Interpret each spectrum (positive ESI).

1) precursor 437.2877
81.068 <3>
89.062 <2>
91.054 <2> [C7H7+]
98.983 <46>
116.992 <3>
145.126 <2>
377.265 <12> [C21H38NaO4+]
378.281 <3>
435.303 <4>
437.288 <100> [precursor]
Ion C23H42NaO6+, likely [M+Na]+ of C23H42O6; structure open. Estimated probability 0.91. Eluted at 6.4 min.
Possible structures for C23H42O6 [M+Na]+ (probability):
- CCCCCCCCCCCCCCC(OC(C)=O)C(COC(C)=O)OC(C)=O (in silico), p=0.07
- methyl 9,10-diacetyloxyoctadecanoate, CCCCCCCCC(OC(C)=O)C(CCCCCCCC(=O)OC)OC(C)=O, p=0.05
- CCCCCCCCCCCCCC(CC(COC(C)=O)OC(C)=O)OC(C)=O (in silico), p=0.03
- none of these, p=0.85

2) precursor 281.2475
79.054 <11> [C6H7+]
81.069 <59> [C6H9+]
83.085 <30> [C6H11+]
91.054 <8> [C7H7+]
95.084 <27> [C7H11+]
97.101 <25> [C7H13+]
105.069 <6> [C8H9+]
107.084 <22> [C8H11+]
109.101 <20> [C8H13+]
111.115 <16> [C8H15+]
119.084 <5>
121.100 <8> [C9H13+]
123.116 <33> [C9H15+]
125.096 <7> [C8H13O+]
133.101 <9> [C10H13+]
135.117 <7> [C10H15+]
137.133 <7>
141.127 <100> [C9H17O+]
142.131 <6>
147.117 <5> [C11H15+]
149.133 <7>
151.148 <4> [C11H19+]
161.132 <8>
163.146 <5>
167.141 <4>
169.159 <7> [C11H21O+]
175.148 <4>
179.180 <5>
235.241 <8> [C17H31+]
245.225 <15> [C18H29+]
253.254 <24>
263.236 <13> [C18H31O+]
281.248 <20> [precursor]
Ion formula C18H33O2+; adduct and structure open. Estimated probability 1.00. Eluted at 5.7 min.

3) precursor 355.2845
79.053 <8>
81.069 <95> [C6H9+]
84.089 <9>
85.099 <10>
95.085 <100> [C7H11+]
97.099 <31>
98.983 <9>
109.100 <73> [C8H13+]
111.116 <30> [C8H15+]
113.098 <9>
116.986 <10>
118.086 <35>
121.105 <11>
123.116 <42> [C9H15+]
125.130 <16>
133.100 <12> [C10H13+]
137.131 <29> [C10H17+]
147.116 <10> [C11H15+]
149.126 <8>
151.138 <8>
178.163 <7>
179.178 <21> [C13H23+]
213.147 <8> [C12H21O3+]
217.128 <10>
228.199 <9>
235.239 <19>
236.250 <20>
276.245 <7>
276.283 <8>
293.171 <8>
294.276 <13>
313.299 <7>
332.311 <8>
336.331 <13>
337.307 <8>
345.240 <7>
Ion C21H39O4+, likely [M+H]+ of C21H38O4; structure open. Estimated probability 0.92. Eluted at 6.6 min.
Possible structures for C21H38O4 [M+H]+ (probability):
- [(Z,2S,14R)-14-acetyloxyheptadec-8-en-2-yl] acetate, CCCC(CCCCC=CCCCCCC(C)OC(C)=O)OC(C)=O, p=0.12
- none of these, p=0.88

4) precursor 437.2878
83.084 <3> [C6H11+]
95.085 <2> [C7H11+]
97.100 <4> [C7H13+]
98.984 <54>
109.100 <3> [C8H13+]
116.994 <7>
121.101 <2> [C9H13+]
123.116 <3> [C9H15+]
135.114 <3>
165.161 <3>
235.244 <2>
317.242 <2> [C19H34NaO2+]
375.287 <2> [C22H40NaO3+]
377.267 <21>
378.266 <6>
435.323 <5>
437.285 <100> [precursor]
Ion C23H42NaO6+, likely [M+Na]+ of C23H42O6; structure open. Estimated probability 0.92. Eluted at 6.6 min.
Possible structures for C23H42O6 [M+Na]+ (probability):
- CCCCCCCCCCCCCCC(OC(C)=O)C(COC(C)=O)OC(C)=O (in silico), p=0.07
- methyl 9,10-diacetyloxyoctadecanoate, CCCCCCCCC(OC(C)=O)C(CCCCCCCC(=O)OC)OC(C)=O, p=0.05
- CCCCCCCCCCCCCC(CC(COC(C)=O)OC(C)=O)OC(C)=O (in silico), p=0.03
- none of these, p=0.85

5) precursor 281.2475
79.054 <6> [C6H7+]
81.068 <36>
83.084 <24>
85.064 <5> [C5H9O+]
95.085 <22> [C7H11+]
97.100 <27> [C7H13+]
107.084 <17> [C8H11+]
109.099 <18>
111.116 <10> [C8H15+]
119.084 <8>
121.100 <7> [C9H13+]
123.078 <4>
123.116 <35> [C9H15+]
125.097 <4> [C8H13O+]
125.133 <6> [C9H17+]
133.101 <5> [C10H13+]
135.115 <6>
137.099 <5>
137.130 <7>
141.126 <100> [C9H17O+]
142.131 <6>
147.118 <7>
151.107 <5>
151.147 <5> [C11H19+]
163.148 <4> [C12H19+]
169.159 <9>
179.179 <6> [C13H23+]
235.238 <7>
245.225 <18> [C18H29+]
253.251 <16> [C17H33O+]
254.251 <5>
263.234 <9> [C18H31O+]
281.251 <11>
Ion formula C18H33O2+; adduct and structure open. Estimated probability 1.00. Eluted at 5.7 min.

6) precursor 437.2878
81.070 <2> [C6H9+]
95.086 <3> [C7H11+]
98.983 <39>
99.081 <2>
116.995 <2>
155.102 <2>
263.250 <2>
317.232 <2> [C17H33O5+]
375.290 <3>
377.266 <23> [C21H38NaO4+]
378.273 <3>
381.259 <2> [C20H38NaO5+]
437.287 <100> [precursor]
Ion C23H42NaO6+, likely [M+Na]+ of C23H42O6; structure open. Estimated probability 0.91. Eluted at 6.3 min.
Possible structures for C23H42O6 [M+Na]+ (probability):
- CCCCCCCCCCCCCCC(OC(C)=O)C(COC(C)=O)OC(C)=O (in silico), p=0.07
- methyl 9,10-diacetyloxyoctadecanoate, CCCCCCCCC(OC(C)=O)C(CCCCCCCC(=O)OC)OC(C)=O, p=0.05
- CCCCCCCCCCCCCC(CC(COC(C)=O)OC(C)=O)OC(C)=O (in silico), p=0.03
- none of these, p=0.85

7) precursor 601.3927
81.070 <1> [C6H9+]
89.058 <1>
91.053 <1> [C7H7+]
109.100 <1> [C8H13+]
119.085 <1> [C9H11+]
121.100 <1> [C9H13+]
133.086 <2> [C6H13O3+]
135.116 <1> [C10H15+]
149.133 <1> [C11H17+]
161.132 <1> [C12H17+]
163.147 <1> [C12H19+]
171.137 <1> [C10H19O2+]
172.142 <1>
177.114 <1>
215.129 <1>
221.155 <1>
255.232 <6> [C16H31O2+]
256.236 <1>
283.263 <1> [C18H35O2+]
287.271 <1>
347.295 <1>
359.293 <2> [C22H40NaO2+]
360.298 <1>
419.321 <1>
457.275 <1> [C22H42NaO8+]
467.334 <1>
485.313 <1>
599.377 <1>
601.392 <100> [precursor]
Ion C30H58NaO10+, likely [M+Na]+ of C30H58O10; structure open. Estimated probability 0.91. Eluted at 6.4 min.
Possible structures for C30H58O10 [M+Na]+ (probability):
- CCCCCCCC(=O)OCCOCCOCCOCCOCCOCCOCCOC(=O)CCCCCCC, p=0.32
- CCCCC(CC)C(=O)OCCOCCOCCOCCOCCOCCOCCOC(=O)C(CC)CCCC, p=0.14
- CCCCCCCC(=O)OCCOCCOCCOCCOCCOCCOCCOC(=O)C(CC)CCCC, p=0.13
- none of these, p=0.41

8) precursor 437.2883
81.069 <2> [C6H9+]
89.059 <3>
95.087 <2>
98.984 <43>
116.996 <6>
119.085 <2> [C9H11+]
131.071 <2>
146.093 <2>
317.250 <6>
377.265 <16> [C21H38NaO4+]
378.269 <2>
435.309 <3>
437.287 <100> [precursor]
Ion C23H42NaO6+, likely [M+Na]+ of C23H42O6; structure open. Estimated probability 0.93. Eluted at 6.3 min.
Possible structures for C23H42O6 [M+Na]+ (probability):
- CCCCCCCCCCCCCCC(OC(C)=O)C(COC(C)=O)OC(C)=O (in silico), p=0.07
- methyl 9,10-diacetyloxyoctadecanoate, CCCCCCCCC(OC(C)=O)C(CCCCCCCC(=O)OC)OC(C)=O, p=0.05
- CCCCCCCCCCCCCC(CC(COC(C)=O)OC(C)=O)OC(C)=O (in silico), p=0.03
- none of these, p=0.85

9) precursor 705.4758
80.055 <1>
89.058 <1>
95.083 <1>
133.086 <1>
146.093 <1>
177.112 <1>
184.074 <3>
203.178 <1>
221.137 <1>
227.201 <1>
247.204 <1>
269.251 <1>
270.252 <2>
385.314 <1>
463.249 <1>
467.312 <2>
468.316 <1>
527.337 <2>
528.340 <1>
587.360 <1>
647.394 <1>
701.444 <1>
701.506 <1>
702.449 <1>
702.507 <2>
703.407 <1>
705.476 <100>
Unknown. Eluted at 6.4 min.

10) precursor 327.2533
79.052 <8>
81.069 <100> [C6H9+]
82.077 <9>
83.085 <18> [C6H11+]
84.045 <8>
89.059 <6>
93.068 <11> [C7H9+]
95.087 <76>
97.102 <9> [C7H13+]
101.063 <6>
109.100 <17> [C8H13+]
110.105 <18>
111.117 <16> [C8H15+]
112.120 <9>
123.115 <27> [C9H15+]
135.118 <7>
136.114 <6>
137.133 <25> [C10H17+]
167.172 <6>
189.158 <9>
199.052 <8>
204.981 <6>
207.176 <7>
207.213 <20>
213.178 <8>
223.071 <8>
235.148 <6>
247.256 <7>
275.155 <7>
281.909 <6>
285.280 <8>
286.288 <6>
308.287 <11>
309.294 <6>
325.231 <7>
325.297 <7>
Ion formula C19H35O4+; adduct and structure open. Estimated probability 0.98. Eluted at 5.9 min.

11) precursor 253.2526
81.067 <14>
83.085 <12> [C6H11+]
95.083 <9>
97.103 <11>
109.103 <12>
111.112 <6>
123.116 <19> [C9H15+]
125.133 <4> [C9H17+]
141.126 <100> [C9H17O+]
142.127 <4>
165.168 <4>
193.188 <4>
235.245 <13>
253.252 <64> [precursor]
Ion formula C17H33O+; adduct and structure open. May be an in-source fragment. Estimated probability 0.92. Eluted at 5.7 min.

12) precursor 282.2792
79.054 <3> [C6H7+]
81.070 <5> [C6H9+]
83.085 <14> [C6H11+]
85.098 <3>
95.085 <6> [C7H11+]
97.065 <4> [C6H9O+]
97.100 <19> [C7H13+]
100.074 <5>
107.083 <2>
109.099 <5>
111.079 <9> [C7H11O+]
111.117 <9> [C8H15+]
114.091 <12> [C6H12NO+]
121.101 <5> [C9H13+]
123.118 <4>
125.131 <4> [C9H17+]
128.107 <6> [C7H14NO+]
135.115 <9>
137.133 <3>
139.112 <5> [C9H15O+]
142.121 <4> [C8H16NO+]
149.130 <5>
151.144 <3>
153.127 <3> [C10H17O+]
156.137 <3> [C9H18NO+]
163.145 <3>
165.164 <4>
170.154 <4> [C10H20NO+]
198.187 <2>
212.201 <4> [C13H26NO+]
226.215 <3> [C14H28NO+]
247.241 <21> [C18H31+]
248.244 <4>
265.253 <23> [C18H33O+]
266.258 <5>
282.279 <100> [precursor]
Ion C18H36NO+, likely [M+H]+ of C18H35NO; structure open. Class: Fatty Acyls. Estimated probability 0.85. Eluted at 6.4 min.

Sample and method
Source: Homo sapiens
MS platform: maXis
Material: feces (swab extract)
Extract: 90% ethanol
Study: AMG 500 09202016
Tags: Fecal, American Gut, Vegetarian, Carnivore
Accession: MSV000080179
